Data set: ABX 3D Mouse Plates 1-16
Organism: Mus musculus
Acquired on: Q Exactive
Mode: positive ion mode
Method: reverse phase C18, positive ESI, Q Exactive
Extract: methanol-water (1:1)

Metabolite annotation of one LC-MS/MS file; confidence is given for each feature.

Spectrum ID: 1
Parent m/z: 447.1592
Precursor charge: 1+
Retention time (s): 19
70.066 ; intensité 97 = C4H8N+
72.081 ; intensité 45 = C4H10N+
73.029 ; intensité 55 = C3H5O2+
84.081 ; intensité 88 = C5H10N+
85.029 ; intensité 96 = C4H5O2+
86.097 ; intensité 122 = C5H12N+
97.029 ; intensité 38 = C5H5O2+
112.051 ; intensité 42
129.103 ; intensité 166 = C6H13N2O+
130.087 ; intensité 100 = C6H12NO2+
147.114 ; intensité 51 = C6H15N2O2+
175.120 ; intensité 36
226.069 ; intensité 198 = C8H13NNaO5+
244.079 ; intensité 143 = C8H15NNaO6+
300.931 ; intensité 36
346.112 ; intensité 162 = C12H21NNaO9+
429.149 ; intensité 101 = C16H26N2NaO10+ loss of H2O
447.159 ; intensité 1000 = C16H28N2NaO11+ (precursor)
Result: Likely formula C16H28N2O11 ([M+Na]+, ion C16H28N2NaO11+). Likely class: Organooxygen compounds.
Chance of each structure for C16H28N2O11 [M+Na]+: NAGOS-2, CC(=O)NC1C(O)OC(CO)C(OC2OC(CO)C(O)C(O)C2NC(C)=O)C1O (48%); CC(=O)NC1C(O)OC(COC2OC(CO)C(O)C(O)C2NC(C)=O)C(O)C1O (10%); GlcpNAc-(1->3)-GalpNAc, CC(=O)NC1C(OC2C(O)C(CO)OC(O)C2NC(C)=O)OC(CO)C(O)C1O (6%); N-Acetylgalactosaminyl-1-4-N-acetylglucosamine, CC(=O)NC(C=O)C(O)C(OC1OC(CO)C(O)C(O)C1NC(C)=O)C(O)CO (6%); CC(=O)NC1C(O)OC(CO)C(OC2C(CO)OC(O)C(NC(C)=O)C2O)C1O (5%); not listed (25%)

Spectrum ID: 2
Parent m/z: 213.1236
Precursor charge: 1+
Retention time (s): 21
70.066 ; intensité 1000 = C4H8N+
72.081 ; intensité 22
84.081 ; intensité 336 = C5H10N+
86.097 ; intensité 25
87.044 ; intensité 20
110.071 ; intensité 61
116.071 ; intensité 246 = C5H10NO2+ loss of C5H7NO
126.055 ; intensité 33
184.097 ; intensité 43 = C9H14NO3+ loss of CH3N
194.082 ; intensité 35
195.113 ; intensité 40
196.061 ; intensité 21
213.124 ; intensité 314 = C10H17N2O3+ (precursor)
Result: The ion is C10H17N2O3+. Likely class: Carboxylic acids and derivatives. Possibly formed in the source.

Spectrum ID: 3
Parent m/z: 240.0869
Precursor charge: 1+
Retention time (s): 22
55.055 ; intensité 91 = C4H7+
70.065 ; intensité 21
83.049 ; intensité 50 = C5H7O+
84.081 ; intensité 60 = C5H10N+
101.060 ; intensité 199 = C5H9O2+
112.039 ; intensité 53 = C5H6NO2+
121.065 ; intensité 21
136.076 ; intensité 83 = C8H10NO+
140.034 ; intensité 1000 = C6H6NO3+
141.038 ; intensité 21
179.056 ; intensité 38
182.082 ; intensité 24
194.082 ; intensité 50 = C10H12NO3+ loss of CH2O2
194.117 ; intensité 33
224.091 ; intensité 76
240.086 ; intensité 113 = C11H14NO5+ (precursor)
Result: Likely formula C11H13NO5 ([M+H]+, ion C11H14NO5+). Likely class: Pyridines and derivatives.

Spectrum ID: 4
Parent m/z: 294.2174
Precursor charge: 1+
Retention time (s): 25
70.066 ; intensité 194 = C4H8N+
72.081 ; intensité 720 = C4H10N+
84.045 ; intensité 184 = C4H6NO+
84.081 ; intensité 968 = C5H10N+
86.097 ; intensité 264 = C5H12N+
102.092 ; intensité 116 = C5H12NO+
120.081 ; intensité 942 = C8H10N+
129.103 ; intensité 372 = C6H13N2O+
130.050 ; intensité 287
130.086 ; intensité 352 = C6H12NO2+
136.076 ; intensité 253 = C8H10NO+
147.077 ; intensité 454
147.113 ; intensité 301 = C6H15N2O2+
165.055 ; intensité 153
182.082 ; intensité 145
206.118 ; intensité 1000 = C12H16NO2+ loss of C4H12N2
277.191 ; intensité 270 = C16H25N2O2+ loss of NH3
294.218 ; intensité 321 = C16H28N3O2+ (precursor)
Result: The ion is C16H28N3O2+.

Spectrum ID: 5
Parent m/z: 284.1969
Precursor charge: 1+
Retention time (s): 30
70.066 ; intensité 338 = C4H8N+
72.081 ; intensité 73 = C4H10N+
74.060 ; intensité 155 = C3H8NO+
84.081 ; intensité 343 = C5H10N+
86.097 ; intensité 136 = C5H12N+
98.060 ; intensité 158 = C5H8NO+
110.071 ; intensité 239 = C5H8N3+
116.071 ; intensité 81 = C5H10NO2+
177.139 ; intensité 145 = C11H17N2+
182.082 ; intensité 82 = C9H12NO3+
189.138 ; intensité 79 = C12H17N2+ loss of C2H9NO3
194.165 ; intensité 82 = C11H20N3+ loss of C3H6O3
230.166 ; intensité 79 = C14H20N3+ loss of 3 H2O
231.150 ; intensité 132 = C14H19N2O+ loss of 2 H2O + NH3
249.159 ; intensité 70 = C14H21N2O2+ loss of H2O + NH3
266.103 ; intensité 68
267.171 ; intensité 269 = C14H23N2O3+ loss of NH3
284.197 ; intensité 1000 = C14H26N3O3+ (precursor)
Result: Best ion formula, uncertain: C14H26N3O3+. Another ion of the same compound would help confirm this.
